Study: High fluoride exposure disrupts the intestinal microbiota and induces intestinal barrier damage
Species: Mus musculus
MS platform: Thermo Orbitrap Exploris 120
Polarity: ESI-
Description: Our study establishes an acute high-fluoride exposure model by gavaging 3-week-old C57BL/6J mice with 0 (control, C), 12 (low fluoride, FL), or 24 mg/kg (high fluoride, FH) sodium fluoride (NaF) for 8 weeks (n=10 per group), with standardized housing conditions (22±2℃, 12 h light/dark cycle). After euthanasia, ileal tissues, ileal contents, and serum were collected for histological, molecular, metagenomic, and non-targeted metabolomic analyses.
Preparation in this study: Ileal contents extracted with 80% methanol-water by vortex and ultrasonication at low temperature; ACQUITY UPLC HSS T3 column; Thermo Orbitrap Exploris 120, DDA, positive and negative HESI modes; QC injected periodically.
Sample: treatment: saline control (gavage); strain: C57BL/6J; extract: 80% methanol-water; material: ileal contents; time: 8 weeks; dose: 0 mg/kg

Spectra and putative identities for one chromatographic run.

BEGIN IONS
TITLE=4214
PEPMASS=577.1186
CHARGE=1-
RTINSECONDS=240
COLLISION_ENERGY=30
539.100 5
353.195 11
338.883 6
297.060 9
261.078 9
235.060 35 C12H11O5-
233.081 6 C13H13O4-
217.087 7 C13H13O3-
207.066 12 C11H11O4-
193.051 80 C10H9O4-
175.040 25 C10H7O3-
173.009 8 C6H5O6-
167.034 53 C8H7O4-
163.078 6
149.061 6 C9H9O2-
147.030 7 C5H7O5-
134.038 6
129.019 45 C5H5O4-
127.040 19 C6H7O3-
123.045 7 C7H7O2-
120.012 6
113.024 11 C5H5O3-
111.008 42 C5H3O3-
101.024 7 C4H5O3-
99.045 12 C5H7O2-
85.029 100 C4H5O2-
83.014 6 C4H3O2-
80.965 15
END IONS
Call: Ion C26H25O15-, likely [M-H]- of C26H26O15; structure open.

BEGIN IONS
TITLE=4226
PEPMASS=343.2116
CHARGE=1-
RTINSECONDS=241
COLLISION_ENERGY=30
343.211 100 C18H31O6- (precursor)
325.201 5 C18H29O5- (H2O lost)
307.191 2 C18H27O4- (2 H2O lost)
289.180 3 C18H25O3- (3 H2O lost)
285.171 1 C15H25O5- (C3H6O lost)
281.085 2
267.160 1 C15H23O4- (C3H8O2 lost)
255.160 4 C14H23O4- (C4H8O2 lost)
255.108 1
249.148 1 C15H21O3- (C3H10O3 lost)
237.149 3 C14H21O3- (C4H10O3 lost)
229.144 6 C12H21O4- (C6H10O2 lost)
211.134 3 C12H19O3- (C6H12O3 lost)
209.118 3 C12H17O3- (C6H14O3 lost)
201.113 4 C10H17O4- (C8H14O2 lost)
197.118 1 C11H17O3- (C7H14O3 lost)
185.118 1 C10H17O3- (C8H14O3 lost)
171.102 16 C9H15O3- (C9H16O3 lost)
155.108 1 C9H15O2- (C9H16O4 lost)
153.091 1 C9H13O2- (C9H18O4 lost)
135.081 1 C9H11O-
123.081 1 C8H11O-
113.060 1 C6H9O2-
95.050 1 C6H7O-
85.029 1 C4H5O2-
83.050 1 C5H7O-
80.965 2
71.050 1 C4H7O-
END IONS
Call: The ion is C18H31O6-. Likely class: Fatty Acyls.

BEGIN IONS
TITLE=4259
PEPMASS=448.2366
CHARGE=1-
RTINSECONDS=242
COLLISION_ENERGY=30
327.217 100 C18H31O5- (C3H7NO2S lost)
309.206 13 C18H29O4- (C3H9NO3S lost)
291.196 5 C18H27O3- (C3H11NO4S lost)
227.129 6 C12H19O4-
213.113 13 C11H17O4-
209.117 11 C12H17O3-
201.113 18 C10H17O4-
154.062 10
120.012 53 C3H6NO2S-
END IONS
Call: The ion is C21H38NO7S-.

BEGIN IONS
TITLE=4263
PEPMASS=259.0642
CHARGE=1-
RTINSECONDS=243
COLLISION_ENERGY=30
259.064 100 C11H15O5S- (precursor)
244.040 20 C10H12O5S-•
223.838 4
221.842 9
179.998 7
179.107 3 C11H15O2- (SO3 lost)
143.901 4
96.960 58 HO4S- (C11H14O lost)
95.952 36
80.965 14 HO3S- (C11H14O2 lost)
79.957 15
END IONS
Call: Ion C11H15O5S-, likely [M-H]- of C11H16O5S; structure open.

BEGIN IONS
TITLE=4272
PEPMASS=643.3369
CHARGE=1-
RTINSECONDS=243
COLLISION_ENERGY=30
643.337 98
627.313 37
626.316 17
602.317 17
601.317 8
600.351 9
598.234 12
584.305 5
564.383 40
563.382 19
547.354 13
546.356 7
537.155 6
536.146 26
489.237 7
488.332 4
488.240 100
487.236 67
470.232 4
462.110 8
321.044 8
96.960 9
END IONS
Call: No confident match or formula.

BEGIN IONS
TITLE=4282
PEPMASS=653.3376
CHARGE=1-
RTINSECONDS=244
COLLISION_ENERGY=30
653.338 47 C30H53O15- (precursor)
533.293 4
491.285 5 C24H43O10- (C6H10O5 lost)
473.274 12 C24H41O9- (C6H12O6 lost)
431.264 8 C22H39O8-
401.254 4 C21H37O7-
371.242 9 C20H35O6-
365.232 4 C21H33O5-
329.233 100 C18H33O5-
253.144 4 C14H21O4-
199.134 4 C11H19O3-
171.102 9 C9H15O3-
125.024 5 C6H5O3-
119.034 4 C4H7O4-
113.024 6 C5H5O3-
101.024 8 C4H5O3-
89.024 8 C3H5O3-
71.014 6 C3H3O2-
END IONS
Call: The ion is C30H53O15-.

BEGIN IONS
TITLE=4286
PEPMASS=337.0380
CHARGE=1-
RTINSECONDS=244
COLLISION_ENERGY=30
337.038 95 C15H13O7S- (precursor)
257.081 100 C15H13O4- (SO3 lost)
79.957 6
END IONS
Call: Ion C15H13O7S-, likely [M-H]- of C15H14O7S; structure open.

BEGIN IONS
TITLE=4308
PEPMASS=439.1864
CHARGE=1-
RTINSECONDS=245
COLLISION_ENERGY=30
439.188 13 C24H27N2O6- (precursor)
424.163 5
421.258 7
403.248 5
289.119 93 C15H17N2O4- (C9H10O2 lost)
274.096 17 C14H14N2O4-•
149.061 100 C9H9O2-
135.045 24 C8H7O2-
134.037 18 C8H6O2-•
END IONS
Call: Tentative: Diferuloyl putrescine (C24H28N2O6, [M-H]-), COc1cc(C=CC(=O)NCCCCNC(=O)C=Cc2ccc(O)c(OC)c2)ccc1O, or a close isomer. (Benzenoids / Phenols)

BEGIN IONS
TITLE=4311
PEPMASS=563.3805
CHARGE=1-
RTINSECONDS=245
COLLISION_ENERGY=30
563.378 100 C30H51N4O6- (precursor)
546.355 1 C30H48N3O6- (NH3 lost)
521.359 8 C29H49N2O6- (CH2N2 lost)
503.347 1 C29H47N2O5- (CH4N2O lost)
173.104 5 C6H13N4O2-
131.082 1 C5H11N2O2-
END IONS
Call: The ion is C30H51N4O6-. Likely class: Steroids and steroid derivatives.

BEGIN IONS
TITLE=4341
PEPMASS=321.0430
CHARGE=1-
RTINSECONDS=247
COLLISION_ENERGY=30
321.043 100 C15H13O6S- (precursor)
241.086 47 C15H13O3- (SO3 lost)
121.029 4 C7H5O2-
79.957 4
END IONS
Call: Ion C15H13O6S-, likely [M-H]- of C15H14O6S; structure open.
Ranked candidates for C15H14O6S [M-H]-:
  O=S(=O)(O)Oc1ccc(C2COc3cc(O)ccc3C2)cc1: 44%
  O=S(=O)(O)Oc1ccc2c(c1)OCC(c1ccc(O)cc1)C2 (in silico): 3%
  none of these: 53%

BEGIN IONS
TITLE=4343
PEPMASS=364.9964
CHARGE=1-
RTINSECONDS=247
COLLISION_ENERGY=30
364.996 23 C15H9O9S- (precursor)
285.122 11
285.040 100 C15H9O6- (SO3 lost)
END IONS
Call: Ion C15H9O9S-, likely [M-H]- of C15H10O9S; structure open.
Ranked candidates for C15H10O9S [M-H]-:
  Luteolin 7-sulfate, O=c1cc(-c2ccc(O)c(O)c2)oc2cc(OS(=O)(=O)O)cc(O)c12: 13%
  none of these: 87%

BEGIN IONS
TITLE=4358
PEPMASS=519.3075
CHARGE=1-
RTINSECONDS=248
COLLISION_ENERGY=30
519.306 100 C28H43N2O7- (precursor)
502.297 1
501.296 13 C28H41N2O6- (H2O lost)
475.312 2
471.275 1
404.280 9 C24H38NO4- (C4H5NO3 lost)
386.269 1 C24H36NO3- (C4H7NO4 lost)
131.046 6 C4H7N2O3-
114.019 4 C4H4NO3-
99.045 1
96.009 14 C4H2NO2-
END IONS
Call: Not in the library, but it fragments like Asn-HDCA (CC(CCC(=O)NC(CC(N)=O)C(=O)O)C1CCC2C3CC(O)C4CC(O)CCC4(C)C3CCC12C) offset by +13.9793 = +O -H2. Likely C28H44N2O7, observed as [M-H]-. The scaffold is a hypothesis.
